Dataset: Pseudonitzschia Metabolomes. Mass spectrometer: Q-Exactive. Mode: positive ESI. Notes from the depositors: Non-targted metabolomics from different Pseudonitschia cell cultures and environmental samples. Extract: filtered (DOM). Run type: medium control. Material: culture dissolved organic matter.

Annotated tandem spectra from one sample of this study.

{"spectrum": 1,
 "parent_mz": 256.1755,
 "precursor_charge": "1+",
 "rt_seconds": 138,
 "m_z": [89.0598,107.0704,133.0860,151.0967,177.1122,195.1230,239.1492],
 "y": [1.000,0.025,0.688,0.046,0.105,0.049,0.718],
 "annotation": ["C4H9O2+","","C6H13O3+","C6H15O4+","C8H17O4+","C8H19O5+","C10H23O6+"]}
-> C10H22O6, seen as [M+NH4]+; assigned to pentaethylene glycol, OCCOCCOCCOCCOCCO. Class: Organooxygen compounds.
Ranked candidates for C10H22O6 [M+NH4]+: 91% pentaethylene glycol, OCCOCCOCCOCCOCCO | 9% other

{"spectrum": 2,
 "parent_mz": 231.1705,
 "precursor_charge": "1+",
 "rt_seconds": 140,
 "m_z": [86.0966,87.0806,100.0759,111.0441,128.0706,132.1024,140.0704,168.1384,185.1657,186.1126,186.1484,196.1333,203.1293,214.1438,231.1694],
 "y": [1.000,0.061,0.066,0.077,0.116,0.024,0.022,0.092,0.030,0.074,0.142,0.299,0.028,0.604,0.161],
 "annotation": ["C5H12N+","C5H11O+","C5H10NO+","C6H7O2+","C6H10NO2+","","","C10H18NO+","","C9H16NO3+","C10H20NO2+","C11H18NO2+","","C11H20NO3+","C11H23N2O3+ (precursor)"]}
-> Likely formula C11H22N2O3 ([M+H]+, ion C11H23N2O3+). Class: Fatty Acyls.
Ranked candidates for C11H22N2O3 [M+H]+: 14% NC(=O)CCCCC(=O)NCCCCCO (in silico) | 86% other

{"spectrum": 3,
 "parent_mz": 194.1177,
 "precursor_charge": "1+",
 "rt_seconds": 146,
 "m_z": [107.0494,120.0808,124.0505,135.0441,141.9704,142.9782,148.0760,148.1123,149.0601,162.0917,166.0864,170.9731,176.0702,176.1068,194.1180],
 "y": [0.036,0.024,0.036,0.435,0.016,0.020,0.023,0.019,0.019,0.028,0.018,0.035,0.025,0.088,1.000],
 "annotation": ["C7H7O+","C8H10N+","","C8H7O2+","","","C9H10NO+","C10H14N+","C9H9O2+","C10H12NO+","C9H12NO2+","","","C11H14NO+","C11H16NO2+ (precursor)"]}
-> Likely formula C11H15NO2 ([M+H]+, ion C11H16NO2+).
Ranked candidates for C11H15NO2 [M+H]+: 14% 2-phenyl-2-(propylamino)acetic acid, CCCNC(C(=O)O)c1ccccc1 | 7% 2-phenyl-2-(trimethylazaniumyl)acetate, C[N+](C)(C)C(C(=O)[O-])c1ccccc1 | 79% other

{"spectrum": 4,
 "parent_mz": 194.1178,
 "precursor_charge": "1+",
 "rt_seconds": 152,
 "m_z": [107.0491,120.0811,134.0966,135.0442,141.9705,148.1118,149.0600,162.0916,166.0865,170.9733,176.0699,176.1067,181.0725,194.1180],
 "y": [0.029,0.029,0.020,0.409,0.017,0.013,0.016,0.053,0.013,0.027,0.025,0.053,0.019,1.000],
 "annotation": ["C7H7O+","C8H10N+","C9H12N+","C8H7O2+","","","","C10H12NO+","","","","C11H14NO+","","C11H16NO2+ (precursor)"]}
-> Likely formula C11H15NO2 ([M+H]+, ion C11H16NO2+).
Ranked candidates for C11H15NO2 [M+H]+: 14% 2-phenyl-2-(propylamino)acetic acid, CCCNC(C(=O)O)c1ccccc1 | 7% 2-phenyl-2-(trimethylazaniumyl)acetate, C[N+](C)(C)C(C(=O)[O-])c1ccccc1 | 79% other

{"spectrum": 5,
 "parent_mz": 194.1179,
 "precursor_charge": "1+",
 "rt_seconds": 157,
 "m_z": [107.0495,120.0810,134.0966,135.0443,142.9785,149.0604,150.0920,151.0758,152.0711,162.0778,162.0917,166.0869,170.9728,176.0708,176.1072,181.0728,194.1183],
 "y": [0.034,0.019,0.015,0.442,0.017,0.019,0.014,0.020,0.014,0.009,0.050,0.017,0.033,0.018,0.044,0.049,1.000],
 "annotation": ["C7H7O+","C8H10N+","","C8H7O2+","","C9H9O2+","","C9H11O2+","","","C10H12NO+","","","","C11H14NO+","","C11H16NO2+ (precursor)"]}
-> Likely formula C11H15NO2 ([M+H]+, ion C11H16NO2+).
Ranked candidates for C11H15NO2 [M+H]+: 14% 2-phenyl-2-(propylamino)acetic acid, CCCNC(C(=O)O)c1ccccc1 | 7% 2-phenyl-2-(trimethylazaniumyl)acetate, C[N+](C)(C)C(C(=O)[O-])c1ccccc1 | 79% other

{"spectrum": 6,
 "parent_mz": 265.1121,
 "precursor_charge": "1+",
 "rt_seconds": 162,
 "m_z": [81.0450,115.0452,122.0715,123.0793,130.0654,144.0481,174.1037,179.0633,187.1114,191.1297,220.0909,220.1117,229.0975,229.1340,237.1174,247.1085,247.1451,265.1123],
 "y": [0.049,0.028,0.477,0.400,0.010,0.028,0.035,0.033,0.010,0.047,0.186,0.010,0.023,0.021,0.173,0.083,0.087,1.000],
 "annotation": ["C4H5N2+","","C6H8N3+","C6H9N3+•","","C6H10NOS+","C10H12N3+","C9H11N2S+","","C10H15N4+","C11H14N3S+","","","","C11H17N4S+","","","C12H17N4OS+ (precursor)"]}
-> Ion formula C12H17N4OS+; adduct and structure open.

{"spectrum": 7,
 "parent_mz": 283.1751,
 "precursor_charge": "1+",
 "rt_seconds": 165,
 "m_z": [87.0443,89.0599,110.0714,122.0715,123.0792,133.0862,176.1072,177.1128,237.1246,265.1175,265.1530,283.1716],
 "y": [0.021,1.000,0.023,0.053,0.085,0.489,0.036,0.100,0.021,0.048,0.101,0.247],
 "annotation": ["C4H7O2+","C4H9O2+","","","","C6H13O3+","","C8H17O4+","","","",""]}
-> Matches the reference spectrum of Hexaethylene glycol. Formula C12H26O7, ion [M+H]+, structure C(COCCO)OCCOCCOCCOCCO.

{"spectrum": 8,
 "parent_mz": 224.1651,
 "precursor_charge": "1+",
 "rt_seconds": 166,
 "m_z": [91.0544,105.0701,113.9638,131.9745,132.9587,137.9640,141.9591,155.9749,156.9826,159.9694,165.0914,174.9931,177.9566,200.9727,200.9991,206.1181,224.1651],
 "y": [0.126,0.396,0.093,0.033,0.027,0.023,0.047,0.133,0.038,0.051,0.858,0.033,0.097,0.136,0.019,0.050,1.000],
 "annotation": ["C7H7+","C8H9+","","","","","","","","","C10H13O2+","","","","","","C13H22NO2+ (precursor)"]}
-> Ion formula C13H22NO2+; adduct and structure open.

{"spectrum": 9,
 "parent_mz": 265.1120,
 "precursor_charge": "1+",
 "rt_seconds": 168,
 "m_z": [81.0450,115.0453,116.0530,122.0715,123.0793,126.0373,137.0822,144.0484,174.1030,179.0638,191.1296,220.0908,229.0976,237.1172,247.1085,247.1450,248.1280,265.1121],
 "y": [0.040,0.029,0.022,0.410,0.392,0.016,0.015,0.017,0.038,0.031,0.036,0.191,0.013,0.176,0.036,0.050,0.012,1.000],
 "annotation": ["C4H5N2+","","C5H10NS+","C6H8N3+","C6H9N3+•","","","C6H10NOS+","C10H12N3+","C9H11N2S+","C10H15N4+","C11H14N3S+","","C11H17N4S+","","","","C12H17N4OS+ (precursor)"]}
-> Ion formula C12H17N4OS+; adduct and structure open.

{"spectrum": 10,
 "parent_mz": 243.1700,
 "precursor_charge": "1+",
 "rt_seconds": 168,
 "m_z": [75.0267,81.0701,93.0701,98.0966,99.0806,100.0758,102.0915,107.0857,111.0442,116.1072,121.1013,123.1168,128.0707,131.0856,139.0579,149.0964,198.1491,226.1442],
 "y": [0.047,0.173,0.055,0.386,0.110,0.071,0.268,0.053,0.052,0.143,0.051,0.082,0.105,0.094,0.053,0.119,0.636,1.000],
 "annotation": ["","C6H9+","C7H9+","C6H12N+","C6H11O+","C5H10NO+","C5H12NO+","C8H11+","C6H7O2+","C6H14NO+","C9H13+","C9H15+","C6H10NO2+","C10H11+","","C10H13O+","C11H20NO2+","C12H20NO3+"]}
-> Ion formula C12H23N2O3+; adduct and structure open.
Ranked candidates for C12H22N2O3 [M+H]+: 11% NC(=O)CCCCC(=O)NCCCCCC=O (in silico) | 89% other

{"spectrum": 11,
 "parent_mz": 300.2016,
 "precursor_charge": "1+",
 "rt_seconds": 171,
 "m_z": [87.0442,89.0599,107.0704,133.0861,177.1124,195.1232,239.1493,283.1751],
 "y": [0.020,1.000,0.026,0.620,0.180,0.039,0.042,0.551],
 "annotation": ["","C4H9O2+","","C6H13O3+","","","C10H23O6+","C12H27O7+"]}
-> C12H26O7, seen as [M+NH4]+; assigned to Hexaethylene glycol, OCCOCCOCCOCCOCCOCCO. Class: Organooxygen compounds.
Ranked candidates for C12H26O7 [M+NH4]+: 95% Hexaethylene glycol, OCCOCCOCCOCCOCCOCCO | 5% other

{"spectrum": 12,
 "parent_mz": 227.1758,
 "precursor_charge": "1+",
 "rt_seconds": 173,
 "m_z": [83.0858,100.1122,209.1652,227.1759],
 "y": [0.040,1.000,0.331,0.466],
 "annotation": ["C6H11+","C6H14N+","C12H21N2O+","C12H23N2O2+ (precursor)"]}
-> Ion formula C12H23N2O2+; adduct and structure open.

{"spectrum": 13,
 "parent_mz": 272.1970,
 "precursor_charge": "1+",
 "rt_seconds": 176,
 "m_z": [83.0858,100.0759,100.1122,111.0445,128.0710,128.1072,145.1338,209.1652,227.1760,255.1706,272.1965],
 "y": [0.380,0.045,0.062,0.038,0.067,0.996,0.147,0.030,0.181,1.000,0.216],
 "annotation": ["C6H11+","C5H10NO+","C6H14N+","","C6H10NO2+","C7H14NO+","C7H17N2O+","","C12H23N2O2+","C13H23N2O3+","C13H26N3O3+ (precursor)"]}
-> Ion formula C13H26N3O3+; adduct and structure open. Class: Carboxylic acids and derivatives.

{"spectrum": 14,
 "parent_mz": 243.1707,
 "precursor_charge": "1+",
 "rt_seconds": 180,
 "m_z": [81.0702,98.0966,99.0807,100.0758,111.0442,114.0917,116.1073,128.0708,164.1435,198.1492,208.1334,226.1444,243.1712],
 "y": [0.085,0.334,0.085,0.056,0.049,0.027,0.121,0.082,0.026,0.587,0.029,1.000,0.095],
 "annotation": ["C6H9+","C6H12N+","C6H11O+","C5H10NO+","C6H7O2+","","C6H14NO+","C6H10NO2+","","C11H20NO2+","","C12H20NO3+","C12H23N2O3+ (precursor)"]}
-> Ion formula C12H23N2O3+; adduct and structure open.
Ranked candidates for C12H22N2O3 [M+H]+: 11% NC(=O)CCCCC(=O)NCCCCCC=O (in silico) | 89% other

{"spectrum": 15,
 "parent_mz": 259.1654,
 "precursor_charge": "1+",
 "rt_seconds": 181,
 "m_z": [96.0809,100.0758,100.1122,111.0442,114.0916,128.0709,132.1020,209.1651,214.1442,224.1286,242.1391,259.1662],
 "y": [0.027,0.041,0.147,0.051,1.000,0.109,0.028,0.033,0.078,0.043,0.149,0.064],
 "annotation": ["","C5H10NO+","C6H14N+","C6H7O2+","C6H12NO+","C6H10NO2+","","","C11H20NO3+","C12H18NO3+","C12H20NO4+","C12H23N2O4+ (precursor)"]}
-> Likely formula C12H22N2O4 ([M+H]+, ion C12H23N2O4+). Class: Fatty Acyls.
Ranked candidates for C12H22N2O4 [M+H]+: 11% NC(=O)CCCCC(=O)NCCCCCC(=O)O (in silico) | 89% other

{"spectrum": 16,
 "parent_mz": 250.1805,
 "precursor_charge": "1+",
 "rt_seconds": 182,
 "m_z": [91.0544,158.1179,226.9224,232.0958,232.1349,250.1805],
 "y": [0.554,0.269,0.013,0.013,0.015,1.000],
 "annotation": ["C7H7+","C8H16NO2+","","","","C15H24NO2+ (precursor)"]}
-> Likely formula C15H24NO2 ([M]+, ion C15H24NO2+).
Ranked candidates: 21% C[N+](C)(CCCCCC(=O)O)Cc1ccccc1 as [M]+ (in silico) | 3% 8-(benzylamino)octanoic acid, O=C(O)CCCCCCCNCc1ccccc1 as [M+H]+ | 76% other

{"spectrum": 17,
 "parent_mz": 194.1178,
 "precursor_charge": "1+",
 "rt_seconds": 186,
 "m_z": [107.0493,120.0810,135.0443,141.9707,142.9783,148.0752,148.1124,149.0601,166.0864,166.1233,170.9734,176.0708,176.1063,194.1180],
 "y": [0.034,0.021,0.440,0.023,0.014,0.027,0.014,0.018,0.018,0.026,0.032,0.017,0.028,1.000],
 "annotation": ["C7H7O+","C8H10N+","C8H7O2+","","","C9H10NO+","","C9H9O2+","C9H12NO2+","C10H16NO+","","","C11H14NO+","C11H16NO2+ (precursor)"]}
-> Ion formula C11H16NO2+; adduct and structure open.

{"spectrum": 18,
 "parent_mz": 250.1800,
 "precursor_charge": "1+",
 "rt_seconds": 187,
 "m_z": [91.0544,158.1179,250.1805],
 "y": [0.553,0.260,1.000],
 "annotation": ["C7H7+","C8H16NO2+","C15H24NO2+ (precursor)"]}
-> Likely formula C15H24NO2 ([M]+, ion C15H24NO2+).
Ranked candidates: 21% C[N+](C)(CCCCCC(=O)O)Cc1ccccc1 as [M]+ (in silico) | 3% 8-(benzylamino)octanoic acid, O=C(O)CCCCCCCNCc1ccccc1 as [M+H]+ | 76% other

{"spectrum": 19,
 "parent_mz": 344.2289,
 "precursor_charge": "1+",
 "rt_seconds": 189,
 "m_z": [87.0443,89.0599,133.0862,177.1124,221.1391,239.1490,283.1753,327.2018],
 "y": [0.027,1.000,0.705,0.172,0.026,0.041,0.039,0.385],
 "annotation": ["","C4H9O2+","C6H13O3+","C8H17O4+","","C10H23O6+","","C14H31O8+"]}
-> C14H30O8, seen as [M+NH4]+; assigned to heptaethylene glycol, OCCOCCOCCOCCOCCOCCOCCO. Class: Organooxygen compounds.
Ranked candidates for C14H30O8 [M+NH4]+: 96% heptaethylene glycol, OCCOCCOCCOCCOCCOCCOCCO | 4% other

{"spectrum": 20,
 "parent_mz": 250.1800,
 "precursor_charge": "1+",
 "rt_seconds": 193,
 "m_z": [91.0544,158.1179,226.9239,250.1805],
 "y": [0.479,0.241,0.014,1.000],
 "annotation": ["C7H7+","C8H16NO2+","","C15H24NO2+ (precursor)"]}
-> Likely formula C15H24NO2 ([M]+, ion C15H24NO2+).
Ranked candidates: 21% C[N+](C)(CCCCCC(=O)O)Cc1ccccc1 as [M]+ (in silico) | 3% 8-(benzylamino)octanoic acid, O=C(O)CCCCCCCNCc1ccccc1 as [M+H]+ | 76% other

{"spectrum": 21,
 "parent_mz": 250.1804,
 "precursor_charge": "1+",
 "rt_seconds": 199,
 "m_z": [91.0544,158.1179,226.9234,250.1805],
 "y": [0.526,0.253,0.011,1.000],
 "annotation": ["C7H7+","C8H16NO2+","","C15H24NO2+ (precursor)"]}
-> Likely formula C15H24NO2 ([M]+, ion C15H24NO2+).
Ranked candidates: 21% C[N+](C)(CCCCCC(=O)O)Cc1ccccc1 as [M]+ (in silico) | 3% 8-(benzylamino)octanoic acid, O=C(O)CCCCCCCNCc1ccccc1 as [M+H]+ | 76% other

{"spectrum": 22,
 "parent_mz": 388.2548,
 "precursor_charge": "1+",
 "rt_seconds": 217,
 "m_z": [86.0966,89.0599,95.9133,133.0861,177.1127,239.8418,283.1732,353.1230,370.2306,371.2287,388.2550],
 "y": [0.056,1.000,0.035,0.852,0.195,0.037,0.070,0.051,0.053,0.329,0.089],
 "annotation": ["","C4H9O2+","","C6H13O3+","C8H17O4+","","","","","C16H35O9+","C16H38NO9+ (precursor)"]}
-> C16H34O9, seen as [M+NH4]+; assigned to Octaethylene glycol, OCCOCCOCCOCCOCCOCCOCCOCCO.
Ranked candidates for C16H34O9 [M+NH4]+: 90% Octaethylene glycol, OCCOCCOCCOCCOCCOCCOCCOCCO | 10% other

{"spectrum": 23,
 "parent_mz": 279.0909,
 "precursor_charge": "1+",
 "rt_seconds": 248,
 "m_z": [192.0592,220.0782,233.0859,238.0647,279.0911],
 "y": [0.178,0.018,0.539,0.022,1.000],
 "annotation": ["C9H10N3S+","","C11H13N4S+","C10H12N3O2S+","C12H15N4O2S+ (precursor)"]}
-> Likely formula C12H14N4O2S ([M+H]+, ion C12H15N4O2S+).

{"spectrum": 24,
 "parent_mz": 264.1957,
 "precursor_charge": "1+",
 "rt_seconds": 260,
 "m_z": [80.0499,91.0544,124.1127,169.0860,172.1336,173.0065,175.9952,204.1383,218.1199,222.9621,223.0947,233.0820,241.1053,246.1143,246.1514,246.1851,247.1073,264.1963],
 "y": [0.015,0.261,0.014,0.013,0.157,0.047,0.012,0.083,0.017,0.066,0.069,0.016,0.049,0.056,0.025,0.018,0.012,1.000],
 "annotation": ["C5H6N+","C7H7+","C8H14N+","","C9H18NO2+","","","C13H18NO+","","","","","","","","C16H24NO+","","C16H26NO2+ (precursor)"]}
-> Likely formula C16H25NO2 ([M+H]+, ion C16H26NO2+).

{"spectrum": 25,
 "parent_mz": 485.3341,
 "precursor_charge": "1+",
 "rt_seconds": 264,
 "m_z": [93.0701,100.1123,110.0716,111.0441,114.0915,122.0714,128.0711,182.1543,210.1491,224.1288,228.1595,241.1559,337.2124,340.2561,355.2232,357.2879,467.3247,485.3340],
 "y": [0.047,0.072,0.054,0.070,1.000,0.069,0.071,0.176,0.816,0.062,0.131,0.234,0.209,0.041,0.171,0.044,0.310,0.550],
 "annotation": ["C7H9+","C6H14N+","C5H8N3+","C6H7O2+","C6H12NO+","C6H8N3+","C6H10NO2+","C11H20NO+","C12H20NO2+","C12H18NO3+","C12H22NO3+","C12H21N2O3+","C18H29N2O4+","","C18H31N2O5+","","C24H43N4O5+","C24H45N4O6+ (precursor)"]}
-> Likely formula C24H44N4O6 ([M+H]+, ion C24H45N4O6+).

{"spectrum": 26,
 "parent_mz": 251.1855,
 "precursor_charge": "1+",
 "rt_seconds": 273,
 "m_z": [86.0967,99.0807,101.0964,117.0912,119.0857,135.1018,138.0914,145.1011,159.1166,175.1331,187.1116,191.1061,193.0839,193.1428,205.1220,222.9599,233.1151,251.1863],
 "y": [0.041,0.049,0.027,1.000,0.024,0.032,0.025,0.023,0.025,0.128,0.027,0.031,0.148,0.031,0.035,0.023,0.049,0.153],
 "annotation": ["","C6H11O+","","C6H13O2+","","","","","","C9H19O3+","","","","","","","","C12H27O5+ (precursor)"]}
-> Likely formula C12H26O5 ([M+H]+, ion C12H27O5+). Class: Organooxygen compounds.
Ranked candidates for C12H26O5 [M+H]+: 16% Tetrapropylene glycol, CC(O)COC(C)COC(C)COC(C)CO | 7% 3-[3-[3-(3-hydroxypropoxy)propoxy]propoxy]propan-1-ol, OCCCOCCCOCCCOCCCO | 6% CC(O)COC(C)COCC(C)OCC(C)O | 4% CC(O)COCC(C)OC(C)COCC(C)O | 67% other

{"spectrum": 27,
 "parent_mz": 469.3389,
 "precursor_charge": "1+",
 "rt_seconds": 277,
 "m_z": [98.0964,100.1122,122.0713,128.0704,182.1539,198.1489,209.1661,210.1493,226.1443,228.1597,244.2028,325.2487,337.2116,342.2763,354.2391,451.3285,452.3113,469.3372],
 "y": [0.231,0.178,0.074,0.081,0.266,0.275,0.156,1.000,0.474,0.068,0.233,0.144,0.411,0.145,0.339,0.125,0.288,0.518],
 "annotation": ["C6H12N+","C6H14N+","C6H8N3+","C6H10NO2+","C11H20NO+","C11H20NO2+","C12H21N2O+","C12H20NO2+","C12H20NO3+","C12H22NO3+","C12H26N3O2+","C18H33N2O3+","C18H29N2O4+","C18H36N3O3+","C18H32N3O4+","C24H43N4O4+","C24H42N3O5+","C24H45N4O5+ (precursor)"]}
-> Likely formula C24H44N4O5 ([M+H]+, ion C24H45N4O5+). Class: Fatty Acyls.

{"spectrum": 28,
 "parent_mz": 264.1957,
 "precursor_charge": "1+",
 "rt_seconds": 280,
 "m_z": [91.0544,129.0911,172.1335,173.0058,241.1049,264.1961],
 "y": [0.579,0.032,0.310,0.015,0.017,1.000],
 "annotation": ["C7H7+","C7H13O2+","C9H18NO2+","","","C16H26NO2+ (precursor)"]}
-> Likely formula C16H26NO2 ([M]+, ion C16H26NO2+).
Ranked candidates: 21% COC(=O)CCCCC[N+](C)(C)Cc1ccccc1 as [M]+ (in silico) | 9% methyl 6-[benzyl(ethyl)amino]hexanoate, CCN(CCCCCC(=O)OC)Cc1ccccc1 as [M+H]+ | 70% other

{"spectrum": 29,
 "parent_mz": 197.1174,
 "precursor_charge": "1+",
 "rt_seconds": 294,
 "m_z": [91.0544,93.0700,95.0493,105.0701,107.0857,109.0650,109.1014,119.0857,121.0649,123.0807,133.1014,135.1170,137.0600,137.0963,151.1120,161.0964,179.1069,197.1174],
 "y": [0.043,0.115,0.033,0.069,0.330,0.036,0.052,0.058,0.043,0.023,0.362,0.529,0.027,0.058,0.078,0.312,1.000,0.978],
 "annotation": ["C7H7+","C7H9+","C6H7O+","C8H9+","C8H11+","C7H9O+","C8H13+","C9H11+","C8H9O+","C8H11O+","C10H13+","C10H15+","C8H9O2+","C9H13O+","C10H15O+","C11H13O+","C11H15O2+","C11H17O3+ (precursor)"]}
-> Putatively Loliolide (C11H16O3, [M+H]+): CC1(C)CC(O)CC2(C)OC(=O)C=C12. (Organoheterocyclic compounds / Benzofurans)
